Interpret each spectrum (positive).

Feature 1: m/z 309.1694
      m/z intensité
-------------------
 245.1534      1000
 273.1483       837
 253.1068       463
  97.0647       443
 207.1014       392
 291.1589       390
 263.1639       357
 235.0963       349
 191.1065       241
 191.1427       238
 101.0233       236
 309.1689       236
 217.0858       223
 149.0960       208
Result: The ion is C17H25O5+. Retention time: 8.7 min.
Peak formulas, by exact mass: 97.0647 C6H9O+ | 101.0233 C4H5O3+ | 149.0960 C10H13O+ (loss of C7H12O4) | 191.1065 C12H15O2+ (loss of C5H10O3) | 191.1427 C13H19O+ (loss of C4H6O4) | 207.1014 C12H15O3+ (loss of C5H10O2) | 235.0963 C13H15O4+ (loss of C4H10O) | 245.1534 C16H21O2+ (loss of CH2O2 + H2O) | 253.1068 C13H17O5+ (loss of C4H8) | 263.1639 C16H23O3+ (loss of CH2O2) | 273.1483 C17H21O3+ (loss of 2 H2O) | 291.1589 C17H23O4+ (loss of H2O) | 309.1689 C17H25O5+ (precursor)

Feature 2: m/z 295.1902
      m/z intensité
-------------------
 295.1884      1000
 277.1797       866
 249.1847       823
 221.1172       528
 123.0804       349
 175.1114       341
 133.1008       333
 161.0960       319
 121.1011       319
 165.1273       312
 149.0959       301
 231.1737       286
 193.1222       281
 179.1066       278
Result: Ion C17H27O4+, likely [M+H]+ of C17H26O4; structure open. Retention time: 8.7 min.
Peak formulas, by exact mass: 121.1011 C9H13+ (loss of C8H14O4) | 133.1008 C10H13+ (loss of C7H14O4) | 149.0959 C10H13O+ (loss of C7H14O3) | 161.0960 C11H13O+ (loss of C6H14O3) | 165.1273 C11H17O+ (loss of C6H10O3) | 175.1114 C12H15O+ (loss of C5H12O3) | 179.1066 C11H15O2+ (loss of C6H12O2) | 193.1222 C12H17O2+ (loss of C5H10O2) | 221.1172 C13H17O3+ (loss of C4H10O) | 231.1737 C16H23O+ (loss of CH2O2 + H2O) | 249.1847 C16H25O2+ (loss of CH2O2) | 277.1797 C17H25O3+ (loss of H2O) | 295.1884 C17H27O4+ (precursor)

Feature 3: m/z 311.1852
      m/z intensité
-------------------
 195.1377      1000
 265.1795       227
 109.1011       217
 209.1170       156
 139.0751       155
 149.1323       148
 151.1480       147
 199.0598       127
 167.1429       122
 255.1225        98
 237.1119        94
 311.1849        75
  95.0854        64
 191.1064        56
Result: The ion is C17H27O5+. Retention time: 8.7 min.
Peak formulas, by exact mass: 95.0854 C7H11+ | 109.1011 C8H13+ | 139.0751 C8H11O2+ (loss of C9H16O3) | 149.1323 C11H17+ (loss of C6H10O5) | 151.1480 C11H19+ (loss of C6H8O5) | 167.1429 C11H19O+ (loss of C6H8O4) | 191.1064 C12H15O2+ (loss of C5H12O3) | 195.1377 C12H19O2+ (loss of C5H8O3) | 199.0598 C9H11O5+ (loss of C8H16) | 209.1170 C12H17O3+ (loss of C5H10O2) | 237.1119 C13H17O4+ (loss of C4H10O) | 255.1225 C13H19O5+ (loss of C4H8) | 265.1795 C16H25O3+ (loss of CH2O2) | 311.1849 C17H27O5+ (precursor)

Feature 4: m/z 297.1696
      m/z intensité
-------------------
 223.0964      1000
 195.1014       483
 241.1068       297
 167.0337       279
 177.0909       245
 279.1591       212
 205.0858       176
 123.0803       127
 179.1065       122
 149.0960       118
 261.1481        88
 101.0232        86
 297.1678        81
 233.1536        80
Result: The ion is C16H25O5+. Retention time: 8.7 min.
Peak formulas, by exact mass: 101.0232 C4H5O3+ (loss of C12H20O2) | 149.0960 C10H13O+ (loss of C6H12O4) | 167.0337 C8H7O4+ (loss of C8H18O) | 177.0909 C11H13O2+ (loss of C5H12O3) | 179.1065 C11H15O2+ (loss of C5H10O3) | 195.1014 C11H15O3+ (loss of C5H10O2) | 223.0964 C12H15O4+ (loss of C4H10O) | 233.1536 C15H21O2+ (loss of CH2O2 + H2O) | 241.1068 C12H17O5+ (loss of C4H8) | 261.1481 C16H21O3+ (loss of 2 H2O) | 279.1591 C16H23O4+ (loss of H2O) | 297.1678 C16H25O5+ (precursor)

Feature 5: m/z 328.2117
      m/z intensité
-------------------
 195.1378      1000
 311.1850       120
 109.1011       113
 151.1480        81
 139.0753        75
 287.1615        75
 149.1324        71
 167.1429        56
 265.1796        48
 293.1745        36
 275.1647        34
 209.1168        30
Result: Ion C17H30NO5+, likely [M+NH4]+ of C17H26O5; structure open. Retention time: 8.7 min.
Peak formulas, by exact mass: 109.1011 C8H13+ | 139.0753 C8H11O2+ (loss of C9H19NO3) | 149.1324 C11H17+ (loss of C6H13NO5) | 151.1480 C11H19+ (loss of C6H11NO5) | 167.1429 C11H19O+ (loss of C6H11NO4) | 195.1378 C12H19O2+ (loss of C5H11NO3) | 265.1796 C16H25O3+ (loss of CH5NO2) | 311.1850 C17H27O5+ (loss of NH3)

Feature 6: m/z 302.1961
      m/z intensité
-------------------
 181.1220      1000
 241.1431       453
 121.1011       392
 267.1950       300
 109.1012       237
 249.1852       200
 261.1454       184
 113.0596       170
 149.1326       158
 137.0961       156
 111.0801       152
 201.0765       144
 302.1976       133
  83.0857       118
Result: Ion C15H28NO5+, likely [M+NH4]+ of C15H24O5; structure open. Retention time: 8.7 min.
Structure candidates for C15H24O5 [M+NH4]+, most likely first: 8% CC1CCC2C(C)CCC3C(C)C(=O)OC(O1)C23OO | 3% Dihydroartemisinin, CC1CCC2C(C)C(O)OC3OC4(C)CCC1C32OO4 | 89% none of these
Peak formulas, by exact mass: 83.0857 C6H11+ | 109.1012 C8H13+ (loss of C7H15NO5) | 111.0801 C7H11O+ (loss of C8H17NO4) | 113.0596 C6H9O2+ (loss of C9H19NO3) | 121.1011 C9H13+ (loss of C6H15NO5) | 137.0961 C9H13O+ (loss of C6H15NO4) | 149.1326 C11H17+ (loss of C4H11NO5) | 181.1220 C11H17O2+ (loss of C4H11NO3) | 201.0765 C9H13O5+ (loss of C6H15N) | 241.1431 C13H21O4+ (loss of C2H7NO) | 302.1976 C15H28NO5+ (precursor)

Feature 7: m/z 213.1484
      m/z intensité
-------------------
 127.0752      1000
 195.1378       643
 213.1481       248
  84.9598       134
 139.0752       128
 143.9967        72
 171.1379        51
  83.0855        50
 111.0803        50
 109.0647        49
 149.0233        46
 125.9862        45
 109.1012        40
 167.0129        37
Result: The ion is C12H21O3+. Retention time: 8.8 min.
Peak formulas, by exact mass: 83.0855 C6H11+ (loss of C6H10O3) | 109.0647 C7H9O+ (loss of C5H12O2) | 111.0803 C7H11O+ (loss of C5H10O2) | 127.0752 C7H11O2+ (loss of C5H10O) | 139.0752 C8H11O2+ (loss of C4H10O) | 171.1379 C10H19O2+ (loss of C2H2O) | 195.1378 C12H19O2+ (loss of H2O) | 213.1481 C12H21O3+ (precursor)

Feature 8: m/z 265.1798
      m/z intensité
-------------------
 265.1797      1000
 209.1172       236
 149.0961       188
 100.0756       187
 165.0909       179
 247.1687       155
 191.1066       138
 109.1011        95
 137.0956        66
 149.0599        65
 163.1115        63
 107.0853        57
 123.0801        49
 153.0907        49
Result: The ion is C16H25O3+. May be an in-source fragment of scan 3. Retention time: 8.8 min.
Peak formulas, by exact mass: 107.0853 C8H11+ (loss of C8H14O3) | 109.1011 C8H13+ (loss of C8H12O3) | 137.0956 C9H13O+ (loss of C7H12O2) | 149.0599 C9H9O2+ (loss of C7H16O) | 149.0961 C10H13O+ (loss of C6H12O2) | 153.0907 C9H13O2+ (loss of C7H12O) | 163.1115 C11H15O+ (loss of C5H10O2) | 165.0909 C10H13O2+ (loss of C6H12O) | 191.1066 C12H15O2+ (loss of C4H10O) | 209.1172 C12H17O3+ (loss of C4H8) | 247.1687 C16H23O2+ (loss of H2O) | 265.1797 C16H25O3+ (precursor)

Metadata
Acquired on: Q Exactive
Run type: blank
Dataset: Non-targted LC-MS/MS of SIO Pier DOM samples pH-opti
